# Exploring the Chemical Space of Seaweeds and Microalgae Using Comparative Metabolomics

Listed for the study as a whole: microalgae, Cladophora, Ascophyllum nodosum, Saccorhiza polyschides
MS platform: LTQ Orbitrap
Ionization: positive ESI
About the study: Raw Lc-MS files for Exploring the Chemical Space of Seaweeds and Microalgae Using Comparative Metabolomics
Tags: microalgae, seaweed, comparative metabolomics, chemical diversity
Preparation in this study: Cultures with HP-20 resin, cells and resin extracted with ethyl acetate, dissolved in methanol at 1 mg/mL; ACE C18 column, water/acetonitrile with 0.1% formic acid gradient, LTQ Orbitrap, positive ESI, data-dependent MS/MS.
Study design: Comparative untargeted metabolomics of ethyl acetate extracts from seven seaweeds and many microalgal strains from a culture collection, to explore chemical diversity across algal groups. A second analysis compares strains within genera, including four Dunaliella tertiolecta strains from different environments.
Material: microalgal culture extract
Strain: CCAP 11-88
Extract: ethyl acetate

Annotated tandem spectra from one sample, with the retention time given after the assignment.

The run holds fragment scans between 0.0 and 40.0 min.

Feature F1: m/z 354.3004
133.101 1
142.159 2 C9H20N+
147.117 2 C11H15+
149.132 3 C11H17+
154.122 3 C9H16NO+
161.132 4 C12H17+ loss of C9H23NO3
163.148 3 C12H19+ loss of C9H21NO3
167.143 1 C11H19O+ loss of C10H21NO2
175.148 4 C13H19+ loss of C8H21NO3
181.159 1
189.164 3 C14H21+ loss of C7H19NO3
204.852 5
204.938 1
245.226 24 C18H29+ loss of C3H11NO3
249.883 1
263.237 32 C18H31O+ loss of C3H9NO2
280.263 9 C18H34NO+ loss of C3H6O2
284.066 3
304.263 2 C20H34NO+ loss of CH6O2
312.289 34 C19H38NO2+ loss of C2H2O
322.274 16 C20H36NO2+ loss of CH4O
354.300 100 precursor
Likely formula C21H39NO3 ([M+H]+, ion C21H40NO3+). Eluted at 25.7 min.

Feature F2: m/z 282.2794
81.070 2
95.086 4
109.102 3
121.101 4
123.117 3
135.117 6 C10H15+ loss of C8H21NO
149.132 11 C11H17+ loss of C7H19NO
163.148 10
165.164 4 C12H21+ loss of C6H15NO
170.154 3
177.164 8
181.159 2
191.179 6
198.186 2
204.842 10
212.201 3
247.242 100 C18H31+ loss of H2O + NH3
265.253 2
282.279 14 precursor
The ion is C18H36NO+. Class: Fatty Acyls. Eluted at 23.4 min.

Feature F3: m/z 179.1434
74.967 5
78.056 6
81.070 14 C6H9+ loss of C6H10O
84.979 5
89.910 5
93.070 6 C7H9+ loss of C5H10O
95.086 25 C7H11+ loss of C5H8O
105.070 11 C8H9+ loss of C4H10O
109.065 7 C7H9O+ loss of C5H10
109.101 10 C8H13+ loss of C4H6O
111.973 6
119.086 10 C9H11+ loss of C3H8O
121.841 5
123.005 6
123.081 21 C8H11O+ loss of C4H8
132.047 5
133.101 11 C10H13+ loss of C2H6O
135.117 28 C10H15+ loss of C2H4O
145.867 5
151.148 14 C11H19+ loss of CO
172.801 5
179.143 100 precursor
The ion is C12H19O+. Eluted at 8.2 min.

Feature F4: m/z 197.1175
54.044 3
64.040 4
71.017 5
103.971 4
107.086 17 C8H11+ loss of C3H6O3
114.046 5
125.861 4
133.101 24 C10H13+ loss of CH2O2 + H2O
135.117 100 C10H15+ loss of CH2O3
143.820 5
147.985 5
151.111 6 C10H15O+ loss of CH2O2
161.096 59 C11H13O+ loss of 2 H2O
175.908 4
179.106 22 C11H15O2+ loss of H2O
194.019 5
194.979 5
197.117 43 precursor
C11H16O3, [M+H]+: Loliolide or an isomer (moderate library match). CC1(C)CC(O)CC2(C)OC(=O)C=C12. Eluted at 1.5 min.

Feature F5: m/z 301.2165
131.086 19 C10H11+ loss of C10H18O2
145.101 20 C11H13+ loss of C9H16O2
159.117 17 C12H15+ loss of C8H14O2
173.132 19 C13H17+ loss of C7H12O2
183.117 12 C14H15+ loss of C6H14O2
185.132 12 C14H17+ loss of C6H12O2
187.148 26 C14H19+ loss of C6H10O2
195.117 18
199.148 21 C15H19+ loss of C5H10O2
204.860 21
209.132 24
223.148 27 C17H19+ loss of C3H10O2
227.143 15 C16H19O+ loss of C4H10O
237.163 24 C18H21+ loss of C2H8O2
239.179 12 C18H23+ loss of C2H6O2
241.158 17 C17H21O+ loss of C3H8O
241.195 32 C18H25+ loss of C2H4O2
245.153 11 C16H21O2+ loss of C4H8
255.174 19 C18H23O+ loss of C2H6O
259.169 14 C17H23O2+ loss of C3H6
265.195 100 C20H25+ loss of 2 H2O
301.216 47 precursor
The ion is C20H29O2+. Eluted at 12.6 min.

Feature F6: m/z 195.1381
67.054 3 C5H7+ loss of C7H12O2
79.054 2 C6H7+ loss of C6H12O2
81.070 3 C6H9+ loss of C6H10O2
93.070 5 C7H9+ loss of C5H10O2
95.086 7 C7H11+ loss of C5H8O2
97.065 1 C6H9O+ loss of C6H10O
107.086 4 C8H11+ loss of C4H8O2
109.065 1 C7H9O+ loss of C5H10O
109.101 13 C8H13+ loss of C4H6O2
111.044 1 C6H7O2+ loss of C6H12
111.080 3 C7H11O+ loss of C5H8O
121.065 1 C8H9O+ loss of C4H10O
121.101 3 C9H13+ loss of C3H6O2
123.081 3 C8H11O+ loss of C4H8O
123.117 1 C9H15+ loss of C3H4O2
125.060 13 C7H9O2+ loss of C5H10
135.080 2 C9H11O+ loss of C3H8O
139.075 21 C8H11O2+ loss of C4H8
149.132 5 C11H17+ loss of CH2O2
153.091 11 C9H13O2+ loss of C3H6
159.117 2 C12H15+ loss of 2 H2O
195.138 100 precursor
The ion is C12H19O2+. Eluted at 11.6 min.

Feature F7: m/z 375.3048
105.953 5
195.116 8 C15H15+ loss of C13H24
204.856 12
204.864 25
209.133 11 C16H17+ loss of C12H22
211.147 6
223.148 12 C17H19+ loss of C11H20
249.163 100 C19H21+ loss of C9H18
250.171 12 C19H22+•
251.179 66 C19H23+ loss of C9H16
258.027 6
258.174 8
258.209 6
274.262 5
277.195 10 C21H25+ loss of C7H14
284.066 14
291.210 12 C22H27+ loss of C6H12
306.718 6
328.805 6
332.729 5
373.302 6
375.304 38
The ion is C28H39+. Eluted at 28.5 min.
